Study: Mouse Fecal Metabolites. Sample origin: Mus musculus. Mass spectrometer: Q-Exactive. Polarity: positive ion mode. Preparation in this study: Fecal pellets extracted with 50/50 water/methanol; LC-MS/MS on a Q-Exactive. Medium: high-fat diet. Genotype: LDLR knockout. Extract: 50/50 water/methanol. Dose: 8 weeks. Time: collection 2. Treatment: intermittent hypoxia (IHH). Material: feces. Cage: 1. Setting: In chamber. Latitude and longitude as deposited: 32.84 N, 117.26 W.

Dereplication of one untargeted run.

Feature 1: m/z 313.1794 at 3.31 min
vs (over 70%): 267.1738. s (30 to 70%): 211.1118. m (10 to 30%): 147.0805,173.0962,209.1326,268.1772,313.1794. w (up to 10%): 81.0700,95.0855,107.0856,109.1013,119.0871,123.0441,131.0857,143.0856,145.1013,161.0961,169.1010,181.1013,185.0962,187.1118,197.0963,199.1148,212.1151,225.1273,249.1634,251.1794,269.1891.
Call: Composition C20H25O3+; not identified further. (p = 1.00).
Peaks: 81.0700: C6H9+; 95.0855: C7H11+; 107.0856: C8H11+; 109.1013: C8H13+; 123.0441: C7H7O2+ (C13H18O lost); 147.0805: C10H11O+ (C10H14O2 lost); 161.0961: C11H13O+ (C9H12O2 lost); 173.0962: C12H13O+ (C8H12O2 lost); 187.1118: C13H15O+ (C7H10O2 lost); 197.0963: C14H13O+ (C6H12O2 lost); 209.1326: C16H17+ (C4H8O3 lost); 211.1118: C15H15O+ (C5H10O2 lost); 225.1273: C16H17O+ (C4H8O2 lost); 249.1634: C19H21+ (CH2O2 + H2O lost); 267.1738: C19H23O+ (CH2O2 lost); 269.1891: C19H25O+ (CO2 lost); 313.1794: C20H25O3+ (precursor)

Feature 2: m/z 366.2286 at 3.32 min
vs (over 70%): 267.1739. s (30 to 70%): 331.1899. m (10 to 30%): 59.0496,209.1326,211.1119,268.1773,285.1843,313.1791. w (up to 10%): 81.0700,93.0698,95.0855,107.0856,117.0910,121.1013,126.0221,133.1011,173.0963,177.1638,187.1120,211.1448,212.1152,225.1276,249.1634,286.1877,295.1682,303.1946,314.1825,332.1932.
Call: Ion C20H32NO5+, likely [M+NH4]+ of C20H28O5; structure open. Likely class: Prenol lipids. (p = 0.94).
Peaks: 59.0496: C3H7O+; 95.0855: C7H11+; 121.1013: C9H13+; 173.0963: C12H13O+ (C8H19NO4 lost); 187.1120: C13H15O+ (C7H17NO4 lost); 249.1634: C19H21+ (CH11NO5 lost); 267.1739: C19H23O+ (CH9NO4 lost); 285.1843: C19H25O2+ (CH7NO3 lost); 313.1791: C20H25O3+ (2 H2O + NH3 lost); 331.1899: C20H27O4+ (H2O + NH3 lost)

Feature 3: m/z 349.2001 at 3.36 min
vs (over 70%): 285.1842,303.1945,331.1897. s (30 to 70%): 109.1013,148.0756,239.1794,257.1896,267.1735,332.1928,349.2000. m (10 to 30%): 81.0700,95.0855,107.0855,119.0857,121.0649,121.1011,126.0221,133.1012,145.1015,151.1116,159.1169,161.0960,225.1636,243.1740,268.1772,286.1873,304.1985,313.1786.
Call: Composition C20H29O5+; not identified further. Likely class: Prenol lipids. (p = 1.00).
Peaks: 81.0700: C6H9+; 95.0855: C7H11+; 107.0855: C8H11+; 109.1013: C8H13+; 119.0857: C9H11+; 121.0649: C8H9O+; 121.1011: C9H13+; 133.1012: C10H13+; 145.1015: C11H13+; 151.1116: C10H15O+ (C10H14O4 lost); 159.1169: C12H15+ (C8H14O5 lost); 161.0960: C11H13O+ (C9H16O4 lost); 225.1636: C17H21+ (C3H8O5 lost); 239.1794: C18H23+ (C2H6O5 lost); 243.1740: C17H23O+ (C3H6O4 lost); 257.1896: C18H25O+ (C2H4O4 lost); 267.1735: C19H23O+ (CH6O4 lost); 285.1842: C19H25O2+ (CH2O2 + H2O lost); 303.1945: C19H27O3+ (CH2O2 lost); 313.1786: C20H25O3+ (2 H2O lost); 331.1897: C20H27O4+ (H2O lost); 349.2000: C20H29O5+ (precursor)

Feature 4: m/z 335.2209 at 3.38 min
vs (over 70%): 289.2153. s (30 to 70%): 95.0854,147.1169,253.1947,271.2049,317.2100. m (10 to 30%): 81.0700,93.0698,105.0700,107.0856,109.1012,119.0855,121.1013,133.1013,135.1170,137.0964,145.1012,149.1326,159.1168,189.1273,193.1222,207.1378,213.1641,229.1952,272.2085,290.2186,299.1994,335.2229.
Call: Ion C20H31O4+, likely [M+H]+ of C20H30O4; structure open. (p = 0.94).
Peaks: 81.0700: C6H9+; 93.0698: C7H9+; 95.0854: C7H11+; 105.0700: C8H9+; 107.0856: C8H11+; 109.1012: C8H13+; 119.0855: C9H11+; 121.1013: C9H13+; 133.1013: C10H13+; 135.1170: C10H15+; 137.0964: C9H13O+ (C11H18O3 lost); 145.1012: C11H13+ (C9H18O4 lost); 147.1169: C11H15+ (C9H16O4 lost); 149.1326: C11H17+ (C9H14O4 lost); 159.1168: C12H15+ (C8H16O4 lost); 189.1273: C13H17O+ (C7H14O3 lost); 193.1222: C12H17O2+ (C8H14O2 lost); 207.1378: C13H19O2+ (C7H12O2 lost); 213.1641: C16H21+ (C4H10O4 lost); 229.1952: C17H25+ (C3H6O4 lost); 253.1947: C19H25+ (CH6O4 lost); 271.2049: C19H27O+ (CH2O2 + H2O lost); 289.2153: C19H29O2+ (CH2O2 lost); 299.1994: C20H27O2+ (2 H2O lost); 317.2100: C20H29O3+ (H2O lost); 335.2229: C20H31O4+ (precursor)
Chance of each structure for C20H30O4 [M+H]+: Agathic acid, C=C1CCC2C(C)(C(=O)O)CCCC2(C)C1CCC(C)=CC(=O)O, p=17%; C=CC1(C)CC(O)C2(CCC3C(C)(C(=O)O)CCCC3(C)C2=O)C1, p=11%; CC1(C(=O)O)CCCC2(C)C3CCC4CC3(CCC12)CC4C(=O)O, p=7%; other, p=65%

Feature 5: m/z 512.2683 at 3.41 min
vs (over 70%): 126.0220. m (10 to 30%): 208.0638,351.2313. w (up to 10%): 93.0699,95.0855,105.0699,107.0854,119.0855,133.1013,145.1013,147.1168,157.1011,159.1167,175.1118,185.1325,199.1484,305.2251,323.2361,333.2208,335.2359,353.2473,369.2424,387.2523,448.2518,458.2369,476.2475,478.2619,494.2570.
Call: Level 3: related to the [M+H-H2O]+ ion of taurohyocholic acid, CC(CCC(=O)NCCS(=O)(=O)O)C1CCC2C3C(O)C(O)C4CC(O)CCC4(C)C3CCC12C, with +O -H2 (+13.9793 Da). (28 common, 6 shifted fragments) Ion formula C26H42NO7S+. The formula is firmer than the structure.
Peaks: 93.0699: C7H9+; 95.0855: C7H11+; 105.0699: C8H9+; 107.0854: C8H11+; 119.0855: C9H11+; 126.0220: C2H8NO3S+; 133.1013: C10H13+; 145.1013: C11H13+; 147.1168: C11H15+; 157.1011: C12H13+; 159.1167: C12H15+; 175.1118: C12H15O+; 185.1325: C14H17+; 199.1484: C15H19+; 208.0638: C7H14NO4S+; 333.2208: C24H29O+ (C2H13NO6S lost); 351.2313: C24H31O2+ (C2H11NO5S lost)

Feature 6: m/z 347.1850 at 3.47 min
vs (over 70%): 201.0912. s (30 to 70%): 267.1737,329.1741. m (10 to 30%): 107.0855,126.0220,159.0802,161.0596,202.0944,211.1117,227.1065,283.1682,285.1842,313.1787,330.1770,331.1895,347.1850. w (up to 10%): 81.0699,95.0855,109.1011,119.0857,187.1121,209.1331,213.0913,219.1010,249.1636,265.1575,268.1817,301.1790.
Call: Composition C20H27O5+; not identified further. (p = 1.00).
Peaks: 81.0699: C6H9+; 95.0855: C7H11+; 107.0855: C8H11+; 109.1011: C8H13+; 119.0857: C9H11+; 159.0802: C11H11O+ (C9H16O4 lost); 161.0596: C10H9O2+ (C10H18O3 lost); 187.1121: C13H15O+ (C7H12O4 lost); 201.0912: C13H13O2+ (C7H14O3 lost); 209.1331: C16H17+ (C4H10O5 lost); 211.1117: C15H15O+ (C5H12O4 lost); 213.0913: C14H13O2+ (C6H14O3 lost); 219.1010: C13H15O3+ (C7H12O2 lost); 227.1065: C15H15O2+ (C5H12O3 lost); 249.1636: C19H21+ (CH6O5 lost); 265.1575: C19H21O+ (CH6O4 lost); 267.1737: C19H23O+ (CH4O4 lost); 283.1682: C19H23O2+ (CH2O2 + H2O lost); 285.1842: C19H25O2+ (CH2O3 lost); 301.1790: C19H25O3+ (CH2O2 lost); 329.1741: C20H25O4+ (H2O lost); 347.1850: C20H27O5+ (precursor)

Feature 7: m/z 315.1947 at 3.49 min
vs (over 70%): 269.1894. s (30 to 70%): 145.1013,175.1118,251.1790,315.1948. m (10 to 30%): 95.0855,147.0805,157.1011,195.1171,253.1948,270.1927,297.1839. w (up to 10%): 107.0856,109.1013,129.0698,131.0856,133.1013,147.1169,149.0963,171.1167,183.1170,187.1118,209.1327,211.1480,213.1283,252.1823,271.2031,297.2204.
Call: Composition C20H27O3+; not identified further. (p = 1.00).
Peaks: 95.0855: C7H11+; 107.0856: C8H11+; 109.1013: C8H13+; 129.0698: C10H9+ (C10H18O3 lost); 131.0856: C10H11+ (C10H16O3 lost); 133.1013: C10H13+ (C10H14O3 lost); 145.1013: C11H13+ (C9H14O3 lost); 147.0805: C10H11O+ (C10H16O2 lost); 147.1169: C11H15+ (C9H12O3 lost); 149.0963: C10H13O+ (C10H14O2 lost); 157.1011: C12H13+ (C8H14O3 lost); 171.1167: C13H15+ (C7H12O3 lost); 175.1118: C12H15O+ (C8H12O2 lost); 183.1170: C14H15+ (C6H12O3 lost); 187.1118: C13H15O+ (C7H12O2 lost); 195.1171: C15H15+ (C5H12O3 lost); 209.1327: C16H17+ (C4H10O3 lost); 211.1480: C16H19+ (C4H8O3 lost); 213.1283: C15H17O+ (C5H10O2 lost); 251.1790: C19H23+ (CH2O2 + H2O lost); 253.1948: C19H25+ (CH2O3 lost); 269.1894: C19H25O+ (CH2O2 lost); 297.1839: C20H25O2+ (H2O lost); 315.1948: C20H27O3+ (precursor)

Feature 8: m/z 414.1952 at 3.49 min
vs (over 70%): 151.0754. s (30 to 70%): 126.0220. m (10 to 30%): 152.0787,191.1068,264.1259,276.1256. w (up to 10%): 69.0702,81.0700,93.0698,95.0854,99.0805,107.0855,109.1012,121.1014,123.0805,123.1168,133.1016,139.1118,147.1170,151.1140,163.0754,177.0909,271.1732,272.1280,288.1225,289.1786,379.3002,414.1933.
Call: Ion C20H32NO6S+, likely [M+H]+ of C20H31NO6S; structure open. Likely class: Benzopyrans. (p = 0.96).
Peaks: 69.0702: C5H9+; 81.0700: C6H9+; 93.0698: C7H9+; 95.0854: C7H11+; 107.0855: C8H11+; 109.1012: C8H13+; 121.1014: C9H13+; 123.0805: C8H11O+; 123.1168: C9H15+; 126.0220: C2H8NO3S+; 139.1118: C9H15O+; 151.0754: C9H11O2+; 163.0754: C10H11O2+; 177.0909: C11H13O2+; 191.1068: C12H15O2+; 264.1259: C11H22NO4S+ (C9H10O2 lost); 271.1732: C15H27O2S+ (C5H5NO4 lost); 276.1256: C12H22NO4S+ (C8H10O2 lost); 289.1786: C18H25O3+ (C2H7NO3S lost); 414.1933: C20H32NO6S+ (precursor)
Chance of each structure for C20H31NO6S [M+H]+: Cc1c(O)cc2c(c1C)OC(C)(CCCC(C)C(=O)NCCS(=O)(=O)O)CC2 (in silico), p=21%; other, p=79%

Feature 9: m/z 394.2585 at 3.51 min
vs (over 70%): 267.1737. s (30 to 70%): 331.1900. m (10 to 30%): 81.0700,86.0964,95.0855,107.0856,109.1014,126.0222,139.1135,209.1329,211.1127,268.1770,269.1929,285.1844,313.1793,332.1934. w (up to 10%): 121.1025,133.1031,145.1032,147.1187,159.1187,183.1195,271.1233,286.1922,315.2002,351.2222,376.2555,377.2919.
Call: Composition C22H36NO5+; not identified further. (p = 0.99).
Peaks: 81.0700: C6H9+; 95.0855: C7H11+; 107.0856: C8H11+; 109.1014: C8H13+; 209.1329: C16H17+ (C6H19NO5 lost); 211.1127: C15H15O+ (C7H21NO4 lost); 267.1737: C19H23O+ (C3H13NO4 lost); 285.1844: C19H25O2+ (C3H11NO3 lost); 313.1793: C20H25O3+ (C2H11NO2 lost); 331.1900: C20H27O4+ (C2H9NO lost)

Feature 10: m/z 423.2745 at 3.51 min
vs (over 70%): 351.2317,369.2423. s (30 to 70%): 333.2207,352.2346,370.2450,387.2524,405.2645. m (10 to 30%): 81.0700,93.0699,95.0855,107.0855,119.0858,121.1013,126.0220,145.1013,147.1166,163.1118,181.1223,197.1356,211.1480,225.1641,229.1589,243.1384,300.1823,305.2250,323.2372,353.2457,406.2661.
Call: Ion C24H39O6+, likely [M+H]+ of C24H38O6; structure open. (p = 0.94).
Peaks: 81.0700: C6H9+; 93.0699: C7H9+; 95.0855: C7H11+; 107.0855: C8H11+; 119.0858: C9H11+; 121.1013: C9H13+; 145.1013: C11H13+; 147.1166: C11H15+; 163.1118: C11H15O+; 181.1223: C11H17O2+; 211.1480: C16H19+; 225.1641: C17H21+ (C7H18O6 lost); 229.1589: C16H21O+ (C8H18O5 lost); 305.2250: C23H29+ (CH10O6 lost); 323.2372: C23H31O+ (CH8O5 lost); 333.2207: C24H29O+ (H10O5 lost); 351.2317: C24H31O2+ (H8O4 lost); 369.2423: C24H33O3+ (3 H2O lost); 387.2524: C24H35O4+ (2 H2O lost); 405.2645: C24H37O5+ (H2O lost)
Chance of each structure for C24H38O6 [M+H]+: CC(CCC(=O)O)C1CCC2C3C(O)CC4CC(O)CCC4(C)C3C(=O)C(O)C12C, p=20%; CC(CCC(=O)O)C1CCC2C3C(O)CC4CC(O)CCC4(C)C3(O)CC(=O)C12C, p=8%; CC(CCC(=O)O)C1CCC2C3C(=O)C(O)C4CC(O)CCC4(C)C3CC(O)C12C, p=7%; other, p=65%

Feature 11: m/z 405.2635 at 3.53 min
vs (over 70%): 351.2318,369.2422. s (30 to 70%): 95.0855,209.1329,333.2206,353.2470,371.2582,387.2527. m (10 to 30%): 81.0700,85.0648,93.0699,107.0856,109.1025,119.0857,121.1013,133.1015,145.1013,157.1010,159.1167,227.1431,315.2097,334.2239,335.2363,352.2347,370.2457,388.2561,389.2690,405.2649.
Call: Composition C24H37O5+; not identified further. Likely class: Steroids and steroid derivatives. (p = 1.00) May be an in-source fragment of 10.
Peaks: 81.0700: C6H9+; 85.0648: C5H9O+; 93.0699: C7H9+; 95.0855: C7H11+; 107.0856: C8H11+; 119.0857: C9H11+; 121.1013: C9H13+; 133.1015: C10H13+; 145.1013: C11H13+; 157.1010: C12H13+; 159.1167: C12H15+; 209.1329: C16H17+ (C8H20O5 lost); 227.1431: C16H19O+ (C8H18O4 lost); 315.2097: C24H27+ (H10O5 lost); 333.2206: C24H29O+ (H8O4 lost); 351.2318: C24H31O2+ (3 H2O lost); 369.2422: C24H33O3+ (2 H2O lost); 387.2527: C24H35O4+ (H2O lost); 405.2649: C24H37O5+ (precursor)

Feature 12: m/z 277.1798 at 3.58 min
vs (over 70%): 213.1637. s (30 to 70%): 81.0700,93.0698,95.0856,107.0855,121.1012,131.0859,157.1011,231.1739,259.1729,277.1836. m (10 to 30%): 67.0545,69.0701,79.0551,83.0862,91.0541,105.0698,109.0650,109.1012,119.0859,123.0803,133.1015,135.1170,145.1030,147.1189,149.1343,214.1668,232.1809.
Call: Level 3: related to the [M+H-H2O]+ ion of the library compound, C=C1CCC2C(C)(C(=O)O)CCCC2(C)C1CCC(=CCO)CO, with -C3H6 (-42.0470 Da). (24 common, 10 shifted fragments) That gives C17H25O3+. The link is tentative.
Peaks: 67.0545: C5H7+; 79.0551: C6H7+ (C11H18O3 lost); 81.0700: C6H9+ (C11H16O3 lost); 91.0541: C7H7+ (C10H18O3 lost); 93.0698: C7H9+ (C10H16O3 lost); 95.0856: C7H11+ (C10H14O3 lost); 105.0698: C8H9+ (C9H16O3 lost); 107.0855: C8H11+ (C9H14O3 lost); 109.0650: C7H9O+ (C10H16O2 lost); 109.1012: C8H13+ (C9H12O3 lost); 119.0859: C9H11+ (C8H14O3 lost); 121.1012: C9H13+ (C8H12O3 lost); 123.0803: C8H11O+ (C9H14O2 lost); 131.0859: C10H11+ (C7H14O3 lost); 133.1015: C10H13+ (C7H12O3 lost); 135.1170: C10H15+ (C7H10O3 lost); 157.1011: C12H13+ (C5H12O3 lost); 213.1637: C16H21+ (CH2O2 + H2O lost); 231.1739: C16H23O+ (CH2O2 lost); 232.1809: C16H24O+•

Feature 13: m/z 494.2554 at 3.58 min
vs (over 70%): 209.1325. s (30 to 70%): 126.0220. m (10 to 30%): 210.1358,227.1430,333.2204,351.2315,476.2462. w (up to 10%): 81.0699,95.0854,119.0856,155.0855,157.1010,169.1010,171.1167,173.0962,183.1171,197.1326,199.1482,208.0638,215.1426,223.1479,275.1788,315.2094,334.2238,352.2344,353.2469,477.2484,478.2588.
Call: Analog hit: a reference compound | CC(CCC(=O)NCCS(=O)(=O)O)C1CCC2C3C=CC4CC(=O)CCC4(C)C3CC(O)C12C | [M+H]+ | delta -2.0157 | -H2. 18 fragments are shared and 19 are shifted. Ion C26H40NO6S+, neutral C26H39NO6S. The formula is firmer than the structure.
Peaks: 81.0699: C6H9+; 95.0854: C7H11+; 119.0856: C9H11+; 126.0220: C2H8NO3S+; 155.0855: C12H11+; 157.1010: C12H13+; 169.1010: C13H13+; 171.1167: C13H15+; 173.0962: C12H13O+; 183.1171: C14H15+; 197.1326: C15H17+; 199.1482: C15H19+; 208.0638: C7H14NO4S+; 209.1325: C16H17+; 215.1426: C15H19O+; 223.1479: C17H19+; 227.1430: C16H19O+; 315.2094: C24H27+ (C2H13NO6S lost); 333.2204: C24H29O+ (C2H11NO5S lost); 351.2315: C24H31O2+ (C2H9NO4S lost); 353.2469: C24H33O2+ (C2H7NO4S lost); 476.2462: C26H38NO5S+ (H2O lost)

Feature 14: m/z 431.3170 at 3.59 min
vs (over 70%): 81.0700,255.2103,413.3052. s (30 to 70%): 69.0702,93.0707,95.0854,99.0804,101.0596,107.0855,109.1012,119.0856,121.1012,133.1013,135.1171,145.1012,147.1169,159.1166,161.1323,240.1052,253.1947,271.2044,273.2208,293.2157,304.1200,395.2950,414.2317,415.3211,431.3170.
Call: Best ion formula, uncertain: C27H43O4+. (p = 0.80).
Peaks: 69.0702: C5H9+; 81.0700: C6H9+; 93.0707: C7H9+; 95.0854: C7H11+; 99.0804: C6H11O+; 101.0596: C5H9O2+; 107.0855: C8H11+; 109.1012: C8H13+; 119.0856: C9H11+; 121.1012: C9H13+; 133.1013: C10H13+; 135.1171: C10H15+; 145.1012: C11H13+; 147.1169: C11H15+; 159.1166: C12H15+; 161.1323: C12H17+; 253.1947: C19H25+ (C8H18O4 lost); 255.2103: C19H27+ (C8H16O4 lost); 271.2044: C19H27O+ (C8H16O3 lost); 273.2208: C19H29O+ (C8H14O3 lost); 395.2950: C27H39O2+ (2 H2O lost); 413.3052: C27H41O3+ (H2O lost); 431.3170: C27H43O4+ (precursor)

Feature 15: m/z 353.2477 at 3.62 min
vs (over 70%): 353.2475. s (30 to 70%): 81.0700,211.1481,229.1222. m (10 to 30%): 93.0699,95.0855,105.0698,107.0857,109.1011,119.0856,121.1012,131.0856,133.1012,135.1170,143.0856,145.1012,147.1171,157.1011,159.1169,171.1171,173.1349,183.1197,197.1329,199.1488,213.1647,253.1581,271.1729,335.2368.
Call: Composition C24H33O2+; not identified further. Likely class: Steroids and steroid derivatives. (p = 0.99).
Peaks: 81.0700: C6H9+; 93.0699: C7H9+; 95.0855: C7H11+; 105.0698: C8H9+; 107.0857: C8H11+; 109.1011: C8H13+; 119.0856: C9H11+; 121.1012: C9H13+; 131.0856: C10H11+; 133.1012: C10H13+; 135.1170: C10H15+; 143.0856: C11H11+; 145.1012: C11H13+; 147.1171: C11H15+; 157.1011: C12H13+ (C12H20O2 lost); 159.1169: C12H15+ (C12H18O2 lost); 171.1171: C13H15+ (C11H18O2 lost); 197.1329: C15H17+ (C9H16O2 lost); 199.1488: C15H19+ (C9H14O2 lost); 211.1481: C16H19+ (C8H14O2 lost); 213.1647: C16H21+ (C8H12O2 lost); 229.1222: C15H17O2+ (C9H16 lost); 253.1581: C18H21O+ (C6H12O lost); 335.2368: C24H31O+ (H2O lost); 353.2475: C24H33O2+ (precursor)

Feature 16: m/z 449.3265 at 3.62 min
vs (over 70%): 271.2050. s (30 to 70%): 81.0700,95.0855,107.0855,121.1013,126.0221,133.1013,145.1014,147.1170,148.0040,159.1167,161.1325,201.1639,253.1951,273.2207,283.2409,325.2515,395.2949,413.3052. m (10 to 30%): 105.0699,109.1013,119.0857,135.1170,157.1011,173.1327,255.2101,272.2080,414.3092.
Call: Best ion formula, uncertain: C27H45O5+. (p = 0.72).
Peaks: 81.0700: C6H9+; 95.0855: C7H11+; 105.0699: C8H9+; 107.0855: C8H11+; 109.1013: C8H13+; 119.0857: C9H11+; 121.1013: C9H13+; 133.1013: C10H13+; 135.1170: C10H15+; 145.1014: C11H13+; 147.1170: C11H15+; 157.1011: C12H13+; 159.1167: C12H15+; 161.1325: C12H17+; 173.1327: C13H17+; 201.1639: C15H21+; 255.2101: C19H27+ (C8H18O5 lost); 271.2050: C19H27O+ (C8H18O4 lost); 273.2207: C19H29O+ (C8H16O4 lost); 283.2409: C21H31+ (C6H14O5 lost); 395.2949: C27H39O2+ (3 H2O lost); 413.3052: C27H41O3+ (2 H2O lost)

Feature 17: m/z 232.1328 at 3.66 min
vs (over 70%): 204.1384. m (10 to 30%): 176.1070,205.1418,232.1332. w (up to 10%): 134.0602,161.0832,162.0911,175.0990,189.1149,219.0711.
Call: Composition C14H18NO2+; not identified further. (p = 1.00).
Peaks: 134.0602: C8H8NO+ (C6H10O lost); 176.1070: C11H14NO+ (C3H4O lost); 204.1384: C13H18NO+ (CO lost); 232.1332: C14H18NO2+ (precursor)

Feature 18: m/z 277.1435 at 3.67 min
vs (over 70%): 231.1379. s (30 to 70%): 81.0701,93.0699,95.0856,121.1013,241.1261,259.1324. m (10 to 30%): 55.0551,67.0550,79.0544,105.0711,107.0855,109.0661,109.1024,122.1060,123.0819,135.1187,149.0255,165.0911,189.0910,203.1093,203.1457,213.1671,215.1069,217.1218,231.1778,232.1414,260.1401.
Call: Composition C16H21O4+; not identified further. (p = 0.99).
Peaks: 55.0551: C4H7+; 67.0550: C5H7+; 79.0544: C6H7+ (C10H14O4 lost); 81.0701: C6H9+ (C10H12O4 lost); 93.0699: C7H9+ (C9H12O4 lost); 95.0856: C7H11+ (C9H10O4 lost); 107.0855: C8H11+ (C8H10O4 lost); 121.1013: C9H13+ (C7H8O4 lost); 165.0911: C10H13O2+ (C6H8O2 lost); 189.0910: C12H13O2+ (C4H8O2 lost); 215.1069: C14H15O2+ (C2H6O2 lost); 217.1218: C14H17O2+ (C2H4O2 lost); 231.1379: C15H19O2+ (CH2O2 lost); 259.1324: C16H19O3+ (H2O lost); 260.1401: C16H20O3+•
Chance of each structure: CC1=C(C)C(=O)C(CCC2(C)CCC(=O)O2)=C(C)C1=O as [M+H]+, p=11%; CC(=CCC1=C(C)C(=O)C(C)=C(C)C1=O)CCC(=O)O as [M+H]+, p=7%; Tocopheronic acid, CC1=C(C)C(=O)C(CCC(C)(O)CCC(=O)O)=C(C)C1=O as [M+H-H2O]+, p=6%; other, p=76%

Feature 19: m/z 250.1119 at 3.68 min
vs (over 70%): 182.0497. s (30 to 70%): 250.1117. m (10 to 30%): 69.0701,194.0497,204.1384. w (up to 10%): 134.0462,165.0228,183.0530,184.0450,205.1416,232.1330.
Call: Composition C11H16N5S+; not identified further. Likely class: Imidazopyrimidines. (p = 0.96).
Peaks: 69.0701: C5H9+ (C6H7N5S lost); 182.0497: C6H8N5S+ (C5H8 lost); 194.0497: C7H8N5S+ (C4H8 lost); 204.1384: C11H16N4+•; 250.1117: C11H16N5S+ (precursor)

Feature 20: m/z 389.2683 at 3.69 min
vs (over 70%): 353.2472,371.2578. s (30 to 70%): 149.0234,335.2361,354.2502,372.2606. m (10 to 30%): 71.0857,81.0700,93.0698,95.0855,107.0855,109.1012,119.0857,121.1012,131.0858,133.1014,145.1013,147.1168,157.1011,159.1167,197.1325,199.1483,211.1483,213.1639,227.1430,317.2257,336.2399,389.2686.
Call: Composition C24H37O4+; not identified further. Likely class: Steroids and steroid derivatives. (p = 1.00).
Peaks: 71.0857: C5H11+; 81.0700: C6H9+; 93.0698: C7H9+; 95.0855: C7H11+; 107.0855: C8H11+; 109.1012: C8H13+; 119.0857: C9H11+; 121.1012: C9H13+; 131.0858: C10H11+; 133.1014: C10H13+; 145.1013: C11H13+; 147.1168: C11H15+; 149.0234: C8H5O3+; 157.1011: C12H13+; 159.1167: C12H15+; 197.1325: C15H17+ (C9H20O4 lost); 199.1483: C15H19+ (C9H18O4 lost); 211.1483: C16H19+ (C8H18O4 lost); 213.1639: C16H21+ (C8H16O4 lost); 227.1430: C16H19O+ (C8H18O3 lost); 317.2257: C24H29+ (H8O4 lost); 335.2361: C24H31O+ (3 H2O lost); 353.2472: C24H33O2+ (2 H2O lost); 371.2578: C24H35O3+ (H2O lost); 389.2686: C24H37O4+ (precursor)

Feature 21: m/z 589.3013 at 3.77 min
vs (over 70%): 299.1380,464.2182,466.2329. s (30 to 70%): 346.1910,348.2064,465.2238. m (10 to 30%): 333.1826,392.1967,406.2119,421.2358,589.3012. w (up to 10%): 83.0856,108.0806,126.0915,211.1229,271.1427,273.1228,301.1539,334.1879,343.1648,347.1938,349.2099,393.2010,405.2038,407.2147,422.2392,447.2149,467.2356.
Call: Ion C33H41N4O6+, likely [M+H]+ of C33H40N4O6; structure open. Likely class: Tetrapyrroles and derivatives. (p = 0.97).
Peaks: 299.1380: C17H19N2O3+; 301.1539: C17H21N2O3+; 333.1826: C18H25N2O4+; 343.1648: C19H23N2O4+; 346.1910: C22H24N3O+; 348.2064: C22H26N3O+; 392.1967: C23H26N3O3+ (C10H15NO3 lost); 406.2119: C24H28N3O3+ (C9H13NO3 lost); 447.2149: C28H31O5+ (C5H10N4O lost); 464.2182: C26H30N3O5+ (C7H11NO lost); 465.2238: C26H31N3O5+•; 466.2329: C26H32N3O5+ (C7H9NO lost); 589.3012: C33H41N4O6+ (precursor)

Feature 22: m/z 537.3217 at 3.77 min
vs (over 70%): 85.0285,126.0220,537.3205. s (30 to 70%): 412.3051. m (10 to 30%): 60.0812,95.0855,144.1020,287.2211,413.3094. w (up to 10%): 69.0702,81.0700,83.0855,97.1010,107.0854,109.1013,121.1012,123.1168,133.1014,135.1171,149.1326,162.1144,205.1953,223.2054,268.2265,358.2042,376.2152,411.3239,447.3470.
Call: Ion C25H49N2O8S+, likely [M+H]+ of C25H48N2O8S; structure open. Likely class: Fatty Acyls. (p = 0.97).
Peaks: 60.0812: C3H10N+; 69.0702: C5H9+; 81.0700: C6H9+; 83.0855: C6H11+; 85.0285: C4H5O2+; 95.0855: C7H11+; 97.1010: C7H13+; 107.0854: C8H11+; 109.1013: C8H13+; 121.1012: C9H13+; 123.1168: C9H15+; 126.0220: C2H8NO3S+; 133.1014: C10H13+; 135.1171: C10H15+; 144.1020: C7H14NO2+; 149.1326: C11H17+; 205.1953: C15H25+; 223.2054: C15H27O+; 268.2265: C16H30NO2+; 287.2211: C16H31O4+; 358.2042: C18H32NO4S+ (C7H17NO4 lost); 376.2152: C18H34NO5S+ (C7H15NO3 lost); 411.3239: C23H43N2O4+ (C2H6O4S lost); 412.3051: C23H42NO5+ (C2H7NO3S lost); 537.3205: C25H49N2O8S+ (precursor)
Chance of each structure for C25H48N2O8S [M+H]+: C[N+](C)(C)CC(CC(=O)[O-])OC(=O)CCCCCCCCCCCCCCC(=O)NCCS(=O)(=O)O (in silico), p=21%; other, p=79%
